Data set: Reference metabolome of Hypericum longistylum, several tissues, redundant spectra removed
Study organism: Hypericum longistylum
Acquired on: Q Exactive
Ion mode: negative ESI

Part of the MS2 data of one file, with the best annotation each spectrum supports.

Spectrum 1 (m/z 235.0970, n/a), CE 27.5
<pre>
235.098; 1.00 C13H15O4- (precursor)
111.045; 0.14 C6H7O2-
165.056; 0.12 C9H9O3- (C4H6O lost)
191.108; 0.11 C12H15O2- (CO2 lost)
189.092; 0.10 C12H13O2- (CH2O2 lost)
121.066; 0.07 C8H9O-
217.087; 0.06 C13H13O3- (H2O lost)
123.045; 0.06 C7H7O2-
191.035; 0.04 C10H7O4- (C3H8 lost)
137.061; 0.03 C8H9O2- (C5H6O2 lost)
135.082; 0.03 C9H11O-
67.019; 0.02 C4H3O-
123.082; 0.02 C8H11O-
147.045; 0.02 C9H7O2- (C4H8O2 lost)
207.103; 0.02 C12H15O3- (CO lost)
85.066; 0.01 C5H9O-
163.040; 0.01 C9H7O3- (C4H8O lost)
190.095; 0.01
192.111; 0.01
79.055; 0.01 C6H7-
79.019; 0.01 C5H3O-
87.045; 0.01 C4H7O2-
173.097; 0.01 C12H13O- (CH2O3 lost)
174.069; 0.01
164.048; 0.01
166.059; 0.01
119.050; 0.01 C8H7O-
65.040; 0.01 C5H5-
</pre>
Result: The ion is C13H15O4-. Confidence 1.00.

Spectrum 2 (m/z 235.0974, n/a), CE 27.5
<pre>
235.098; 1.00 C13H15O4- (precursor)
166.027; 0.79 C8H6O4-•
138.032; 0.79 C7H6O3-•
170.022; 0.31
137.025; 0.15 C7H5O3- (C6H10O lost)
83.014; 0.10 C4H3O2-
79.019; 0.10 C5H3O-
167.031; 0.05
139.036; 0.04
</pre>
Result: The ion is C13H15O4-. Confidence 1.00.

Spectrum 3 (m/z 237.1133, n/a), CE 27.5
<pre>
237.113; 1.00 C13H17O4- (precursor)
193.123; 0.40 C12H17O2- (CO2 lost)
139.040; 0.14 C7H7O3- (C6H10O lost)
95.050; 0.13 C6H7O-
139.077; 0.05 C8H11O2- (C5H6O2 lost)
151.113; 0.04 C10H15O- (C3H2O3 lost)
194.127; 0.04
71.050; 0.03 C4H7O-
79.019; 0.03 C5H3O-
165.019; 0.02 C8H5O4- (C5H12 lost)
97.030; 0.02 C5H5O2-
219.102; 0.02 C13H15O3- (H2O lost)
61.988; 0.02
121.030; 0.02 C7H5O2-
59.014; 0.02 C2H3O2-
137.097; 0.02 C9H13O-
</pre>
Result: The ion is C13H17O4-. Confidence 1.00.
